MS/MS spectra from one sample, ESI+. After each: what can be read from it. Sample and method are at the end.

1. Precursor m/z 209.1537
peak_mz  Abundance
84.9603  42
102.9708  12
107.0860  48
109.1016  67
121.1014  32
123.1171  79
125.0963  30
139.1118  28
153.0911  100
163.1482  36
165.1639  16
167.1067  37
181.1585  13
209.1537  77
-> Composition C13H21O2+; not identified further. Observed at 9.7 min.
Annotated peaks: 107.0860: C8H11+; 109.1016: C8H13+; 121.1014: C9H13+; 123.1171: C9H15+; 125.0963: C8H13O+; 139.1118: C9H15O+; 153.0911: C9H13O2+; 163.1482: C12H19+; 165.1639: C12H21+; 167.1067: C10H15O2+; 181.1585: C12H21O+; 209.1537: C13H21O2+ precursor

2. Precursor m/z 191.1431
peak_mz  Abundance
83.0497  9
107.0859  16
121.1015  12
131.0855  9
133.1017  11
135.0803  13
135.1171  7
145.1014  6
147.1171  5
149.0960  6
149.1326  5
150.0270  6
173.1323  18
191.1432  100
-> Composition C13H19O+; not identified further. Observed at 9.8 min.
Annotated peaks: 83.0497: C5H7O+; 107.0859: C8H11+; 121.1015: C9H13+; 131.0855: C10H11+; 133.1017: C10H13+; 135.0803: C9H11O+; 135.1171: C10H15+; 145.1014: C11H13+; 147.1171: C11H15+; 149.0960: C10H13O+; 149.1326: C11H17+; 173.1323: C13H17+; 191.1432: C13H19O+ precursor

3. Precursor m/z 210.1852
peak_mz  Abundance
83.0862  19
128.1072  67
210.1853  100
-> Ion C13H24NO+, likely [M+H]+ of C13H23NO; structure open. Observed at 9.8 min.
Annotated peaks: 83.0862: C6H11+; 128.1072: C7H14NO+; 210.1853: C13H24NO+ precursor
Candidates for C13H23NO [M+H]+, with the chance of each: N,N-dicyclohexylformamide, O=CN(C1CCCCC1)C1CCCCC1 0.40; N-cyclohexylcyclohexanecarboxamide, O=C(NC1CCCCC1)C1CCCCC1 0.07; something else 0.53

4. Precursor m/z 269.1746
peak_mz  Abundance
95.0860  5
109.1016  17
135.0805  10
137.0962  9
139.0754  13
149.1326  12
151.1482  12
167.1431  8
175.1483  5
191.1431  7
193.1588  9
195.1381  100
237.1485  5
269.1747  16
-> Ion C15H25O4+, likely [M+H]+ of C15H24O4; structure open. Observed at 9.8 min.
Annotated peaks: 95.0860: C7H11+; 109.1016: C8H13+; 135.0805: C9H11O+; 137.0962: C9H13O+; 139.0754: C8H11O2+; 149.1326: C11H17+; 151.1482: C11H19+; 167.1431: C11H19O+; 175.1483: C13H19+; 191.1431: C13H19O+; 193.1588: C13H21O+; 195.1381: C12H19O2+; 237.1485: C14H21O3+; 269.1747: C15H25O4+ precursor

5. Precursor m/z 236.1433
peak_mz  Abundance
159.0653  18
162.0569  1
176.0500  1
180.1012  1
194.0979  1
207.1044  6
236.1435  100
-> Unknown. Observed at 9.8 min.

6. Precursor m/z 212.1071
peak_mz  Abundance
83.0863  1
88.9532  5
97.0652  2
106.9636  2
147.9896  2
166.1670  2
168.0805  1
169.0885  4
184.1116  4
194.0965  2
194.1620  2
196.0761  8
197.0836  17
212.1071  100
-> Composition C14H14NO+; not identified further. Observed at 9.9 min.
Annotated peaks: 97.0652: C6H9O+; 168.0805: C12H10N+; 169.0885: C12H11N+•; 184.1116: C13H14N+; 194.0965: C14H12N+; 196.0761: C13H10NO+; 197.0836: C13H11NO+•; 212.1071: C14H14NO+ precursor

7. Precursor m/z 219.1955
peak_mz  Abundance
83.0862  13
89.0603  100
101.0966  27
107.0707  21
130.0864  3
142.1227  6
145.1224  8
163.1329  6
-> Composition C12H27O3+; not identified further. Class: Organooxygen compounds. Observed at 9.9 min.
Annotated peaks: 83.0862: C6H11+; 101.0966: C6H13O+; 107.0707: C4H11O3+; 145.1224: C8H17O2+; 163.1329: C8H19O3+

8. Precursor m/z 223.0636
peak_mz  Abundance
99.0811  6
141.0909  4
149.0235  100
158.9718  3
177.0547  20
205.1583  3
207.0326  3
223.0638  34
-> Unassigned. Observed at 9.9 min.

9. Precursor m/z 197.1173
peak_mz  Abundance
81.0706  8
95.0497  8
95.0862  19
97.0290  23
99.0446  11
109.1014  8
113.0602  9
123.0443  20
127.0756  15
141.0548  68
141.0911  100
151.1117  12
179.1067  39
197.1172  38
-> Composition C11H17O3+; not identified further. Observed at 9.9 min.
Annotated peaks: 81.0706: C6H9+; 95.0497: C6H7O+; 95.0862: C7H11+; 97.0290: C5H5O2+; 99.0446: C5H7O2+; 109.1014: C8H13+; 113.0602: C6H9O2+; 123.0443: C7H7O2+; 127.0756: C7H11O2+; 141.0548: C7H9O3+; 141.0911: C8H13O2+; 151.1117: C10H15O+; 179.1067: C11H15O2+; 197.1172: C11H17O3+ precursor

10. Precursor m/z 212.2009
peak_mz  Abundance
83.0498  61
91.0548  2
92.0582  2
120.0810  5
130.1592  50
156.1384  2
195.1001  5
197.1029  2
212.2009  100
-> Ion C13H26NO+, likely [M+H]+ of C13H25NO; structure open. Class: Fatty Acyls. Observed at 10.0 min.
Annotated peaks: 83.0498: C5H7O+; 130.1592: C8H20N+; 212.2009: C13H26NO+ precursor
Candidates for C13H25NO [M+H]+, with the chance of each: CCCCCCCCNC(=O)C=C(C)C (in silico) 0.19; N,N-dibutyl-3-methylbut-2-enamide, CCCCN(CCCC)C(=O)C=C(C)C 0.03; something else 0.78

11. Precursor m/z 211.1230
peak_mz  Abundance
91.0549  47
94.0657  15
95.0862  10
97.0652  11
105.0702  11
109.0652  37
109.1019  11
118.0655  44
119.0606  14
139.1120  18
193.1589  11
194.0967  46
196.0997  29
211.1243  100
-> Ion C14H15N2+, likely [M+H]+ of C14H14N2; structure open. Observed at 10.0 min.
Annotated peaks: 91.0549: C7H7+; 94.0657: C6H8N+; 95.0862: C7H11+; 105.0702: C8H9+; 118.0655: C8H8N+; 119.0606: C7H7N2+; 194.0967: C14H12N+; 196.0997: C13H12N2+•; 211.1243: C14H15N2+ precursor

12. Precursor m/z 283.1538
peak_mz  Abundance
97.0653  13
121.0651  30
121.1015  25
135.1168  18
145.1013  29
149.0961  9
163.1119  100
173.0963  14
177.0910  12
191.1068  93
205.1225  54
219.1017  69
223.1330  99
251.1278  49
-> Composition C15H23O5+; not identified further. Observed at 10.0 min.
Annotated peaks: 97.0653: C6H9O+; 121.0651: C8H9O+; 121.1015: C9H13+; 135.1168: C10H15+; 145.1013: C11H13+; 149.0961: C10H13O+; 163.1119: C11H15O+; 173.0963: C12H13O+; 177.0910: C11H13O2+; 191.1068: C12H15O2+; 205.1225: C13H17O2+; 219.1017: C13H15O3+; 223.1330: C13H19O3+; 251.1278: C14H19O4+

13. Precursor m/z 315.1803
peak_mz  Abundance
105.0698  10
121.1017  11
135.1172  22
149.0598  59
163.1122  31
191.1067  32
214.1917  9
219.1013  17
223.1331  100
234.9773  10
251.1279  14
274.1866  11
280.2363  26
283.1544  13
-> Ion C16H27O6+, likely [M+H]+ of C16H26O6; structure open. Observed at 10.0 min.
Annotated peaks: 105.0698: C8H9+; 121.1017: C9H13+; 135.1172: C10H15+; 149.0598: C9H9O2+; 163.1122: C11H15O+; 219.1013: C13H15O3+; 223.1331: C13H19O3+; 251.1279: C14H19O4+; 283.1544: C15H23O5+

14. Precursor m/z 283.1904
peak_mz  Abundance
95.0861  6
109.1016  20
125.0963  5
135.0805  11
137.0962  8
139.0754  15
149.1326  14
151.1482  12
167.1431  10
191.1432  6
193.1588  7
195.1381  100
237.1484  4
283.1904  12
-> Composition C16H27O4+; not identified further. Observed at 10.1 min.
Annotated peaks: 95.0861: C7H11+; 109.1016: C8H13+; 125.0963: C8H13O+; 135.0805: C9H11O+; 137.0962: C9H13O+; 139.0754: C8H11O2+; 149.1326: C11H17+; 151.1482: C11H19+; 167.1431: C11H19O+; 191.1432: C13H19O+; 193.1588: C13H21O+; 195.1381: C12H19O2+; 237.1484: C14H21O3+; 283.1904: C16H27O4+ precursor

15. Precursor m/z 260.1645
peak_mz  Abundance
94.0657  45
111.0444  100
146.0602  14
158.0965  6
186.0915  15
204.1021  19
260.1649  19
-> Composition C16H22NO2+; not identified further. Class: Benzene and substituted derivatives. Observed at 10.1 min.
Annotated peaks: 94.0657: C6H8N+; 111.0444: C6H7O2+; 146.0602: C9H8NO+; 158.0965: C11H12N+; 186.0915: C12H12NO+; 204.1021: C12H14NO2+; 260.1649: C16H22NO2+ precursor

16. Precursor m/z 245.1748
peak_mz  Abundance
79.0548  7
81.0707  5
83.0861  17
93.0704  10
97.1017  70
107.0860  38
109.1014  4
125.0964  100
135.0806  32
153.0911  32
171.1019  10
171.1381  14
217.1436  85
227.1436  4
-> Diethyl azelate, C13H24O4, [M+H]+, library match (level 2). SMILES CCOC(=O)CCCCCCCC(=O)OCC. Class: Fatty Acyls. Observed at 10.1 min.
Annotated peaks: 81.0707: C6H9+; 83.0861: C6H11+; 93.0704: C7H9+; 97.1017: C7H13+; 107.0860: C8H11+; 109.1014: C8H13+; 125.0964: C8H13O+; 171.1019: C9H15O3+; 171.1381: C10H19O2+; 217.1436: C11H21O4+

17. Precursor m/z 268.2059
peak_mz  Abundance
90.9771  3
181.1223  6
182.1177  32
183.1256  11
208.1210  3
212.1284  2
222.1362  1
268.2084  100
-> Unassigned. Observed at 10.1 min.

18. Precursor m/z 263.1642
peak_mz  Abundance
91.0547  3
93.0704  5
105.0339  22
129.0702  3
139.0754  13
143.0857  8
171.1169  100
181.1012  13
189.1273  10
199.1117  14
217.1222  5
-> Composition C16H23O3+; not identified further. Observed at 10.2 min.
Annotated peaks: 93.0704: C7H9+; 105.0339: C7H5O+; 139.0754: C8H11O2+; 143.0857: C11H11+; 171.1169: C13H15+; 181.1012: C14H13+; 189.1273: C13H17O+; 199.1117: C14H15O+; 217.1222: C14H17O2+

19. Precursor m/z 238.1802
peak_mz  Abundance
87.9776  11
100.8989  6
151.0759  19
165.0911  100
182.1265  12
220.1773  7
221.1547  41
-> Composition C14H24NO2+; not identified further. Observed at 10.2 min.
Annotated peaks: 151.0759: C9H11O2+; 165.0911: C10H13O2+; 221.1547: C14H21O2+

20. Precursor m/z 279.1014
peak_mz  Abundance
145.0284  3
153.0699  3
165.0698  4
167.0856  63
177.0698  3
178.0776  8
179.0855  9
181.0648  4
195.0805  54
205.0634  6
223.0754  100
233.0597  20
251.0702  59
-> Composition C18H15O3+; not identified further. Observed at 10.2 min.
Annotated peaks: 167.0856: C13H11+; 179.0855: C14H11+; 195.0805: C14H11O+; 223.0754: C15H11O2+; 233.0597: C16H9O2+; 251.0702: C16H11O3+

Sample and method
Source given for the study: environmental samples
Instrument: Q Exactive
Material: seawater dissolved organic matter
Setting: surface seawater, pier
Method: acidic mobile phase
Dataset: 2D-DOM I
Keywords: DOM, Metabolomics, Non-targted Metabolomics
